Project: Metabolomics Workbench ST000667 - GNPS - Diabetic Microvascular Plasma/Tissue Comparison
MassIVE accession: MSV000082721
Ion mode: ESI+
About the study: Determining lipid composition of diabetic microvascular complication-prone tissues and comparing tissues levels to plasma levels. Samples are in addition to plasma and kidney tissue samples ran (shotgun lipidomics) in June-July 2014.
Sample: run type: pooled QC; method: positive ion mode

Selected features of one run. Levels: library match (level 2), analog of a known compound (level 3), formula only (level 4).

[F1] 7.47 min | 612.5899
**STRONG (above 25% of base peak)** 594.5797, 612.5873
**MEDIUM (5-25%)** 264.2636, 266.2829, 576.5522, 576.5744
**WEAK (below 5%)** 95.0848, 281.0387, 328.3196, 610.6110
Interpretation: Ion formula C38H78NO4+; adduct and structure open. Class: Sphingolipids.
Assigned peaks: 612.5873: C38H78NO4+ (precursor); 594.5797: C38H76NO3+ (loss of H2O); 576.5744: C38H74NO2+ (loss of 2 H2O); 328.3196: C20H42NO2+; 266.2829: C18H36N+; 95.0848: C7H11+

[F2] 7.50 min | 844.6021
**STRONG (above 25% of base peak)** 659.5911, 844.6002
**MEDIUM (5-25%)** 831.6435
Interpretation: Fragments are those of a phosphatidylserine. Mass fits PS 40:2, C46H86NO10P, as [M+H]+. Only the total of carbons and double bonds is known.

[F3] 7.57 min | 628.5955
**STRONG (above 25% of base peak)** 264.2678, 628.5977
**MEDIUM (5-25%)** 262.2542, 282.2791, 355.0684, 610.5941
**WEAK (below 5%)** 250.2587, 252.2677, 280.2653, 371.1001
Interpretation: Ion formula C42H78NO2+; adduct and structure open.
Assigned peaks: 628.5977: C42H78NO2+ (precursor); 610.5941: C42H76NO+ (loss of H2O); 282.2791: C18H36NO+; 280.2653: C18H34NO+; 264.2678: C18H34N+; 262.2542: C18H32N+; 252.2677: C17H34N+

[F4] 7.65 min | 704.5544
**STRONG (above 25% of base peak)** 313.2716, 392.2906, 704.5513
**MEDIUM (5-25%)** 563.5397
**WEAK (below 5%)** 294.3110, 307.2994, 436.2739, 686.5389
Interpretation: Level 3: C39H78NO7P | [M+H]+ | PE O-34:1 or isomer.
Assigned peaks: 704.5513: C39H79NO7P+ (precursor); 392.2906: C20H43NO4P+; 313.2716: C19H37O3+

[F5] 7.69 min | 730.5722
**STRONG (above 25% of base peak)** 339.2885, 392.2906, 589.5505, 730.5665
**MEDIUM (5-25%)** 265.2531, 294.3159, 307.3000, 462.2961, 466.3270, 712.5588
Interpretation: C41H80NO7P, [M+H]+: PE O-36:2 or an isomer (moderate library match).
Assigned peaks: 730.5665: C41H81NO7P+ (precursor); 462.2961: C23H45NO6P+; 392.2906: C20H43NO4P+; 339.2885: C21H39O3+; 307.3000: C21H39O+; 294.3159: C20H40N+; 265.2531: C18H33O+

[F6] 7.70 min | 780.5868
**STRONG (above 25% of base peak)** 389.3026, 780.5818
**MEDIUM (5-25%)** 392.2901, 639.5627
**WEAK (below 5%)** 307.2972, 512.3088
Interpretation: C45H82NO7P, seen as [M+H]+: PE O-40:5.
Assigned peaks: 780.5818: C45H83NO7P+ (precursor); 389.3026: C25H41O3+; 307.2972: C21H39O+

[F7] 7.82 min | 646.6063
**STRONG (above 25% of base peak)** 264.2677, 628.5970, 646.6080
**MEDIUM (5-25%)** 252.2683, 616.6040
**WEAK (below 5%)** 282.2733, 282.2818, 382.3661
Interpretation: Lipid: Cer 18:1;O2/24:2 (C42H79NO3, [M+H]+).
Assigned peaks: 646.6080: C42H80NO3+ (precursor); 628.5970: C42H78NO2+ (loss of H2O); 616.6040: C41H78NO2+ (loss of CH2O); 382.3661: C24H48NO2+; 264.2677: C18H34N+; 252.2683: C17H34N+

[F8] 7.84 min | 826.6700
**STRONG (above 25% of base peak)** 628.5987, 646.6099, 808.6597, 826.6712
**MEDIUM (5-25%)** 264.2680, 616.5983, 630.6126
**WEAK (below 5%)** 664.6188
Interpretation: Likely formula C48H91NO9 ([M+H]+, ion C48H92NO9+).
Assigned peaks: 826.6712: C48H92NO9+ (precursor); 808.6597: C48H90NO8+ (loss of H2O); 646.6099: C42H80NO3+ (loss of C6H12O6); 630.6126: C42H80NO2+ (loss of C6H12O7); 616.5983: C41H78NO2+; 264.2680: C18H34N+

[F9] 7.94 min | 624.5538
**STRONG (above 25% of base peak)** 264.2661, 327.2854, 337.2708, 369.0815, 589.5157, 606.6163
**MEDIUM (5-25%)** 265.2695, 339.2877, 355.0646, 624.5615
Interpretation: Fragments are those of a diacylglycerol. Mass fits DG 35:2, C38H70O5, as [M+NH4]+.
Assigned peaks: 624.5615: C38H74NO5+ (precursor); 589.5157: C38H69O4+ (loss of H2O + NH3); 339.2877: C21H39O3+; 337.2708: C21H37O3+

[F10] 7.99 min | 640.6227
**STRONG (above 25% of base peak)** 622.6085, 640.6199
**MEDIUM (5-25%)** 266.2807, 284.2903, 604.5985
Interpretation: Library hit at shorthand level: Cer 40:0;O3 | C40H81NO4 | [M+H]+. (ceramide).
Assigned peaks: 640.6199: C40H82NO4+ (precursor); 622.6085: C40H80NO3+ (loss of H2O); 604.5985: C40H78NO2+ (loss of 2 H2O)

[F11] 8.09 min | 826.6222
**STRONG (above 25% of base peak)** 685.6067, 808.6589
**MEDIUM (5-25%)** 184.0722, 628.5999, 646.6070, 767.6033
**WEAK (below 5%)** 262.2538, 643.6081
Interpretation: Level 4: C47H89NO8P+.
Assigned peaks: 628.5999: C42H78NO2+ (loss of C5H11O6P); 262.2538: C18H32N+; 184.0722: C5H15NO4P+

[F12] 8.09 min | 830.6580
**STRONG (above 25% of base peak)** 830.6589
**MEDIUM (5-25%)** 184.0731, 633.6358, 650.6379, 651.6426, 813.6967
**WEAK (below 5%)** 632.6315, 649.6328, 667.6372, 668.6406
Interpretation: Lipid: PC 39:1 (C47H92NO8P, [M+H]+).
Assigned peaks: 830.6589: C47H93NO8P+ (precursor); 667.6372: C46H83O2+ (loss of CH10NO6P); 651.6426: C46H83O+ (loss of CH10NO7P); 649.6328: C46H81O+ (loss of CH12NO7P); 633.6358: C46H81+ (loss of CH12NO8P); 632.6315: C42H82NO2+ (loss of C5H11O6P); 184.0731: C5H15NO4P+
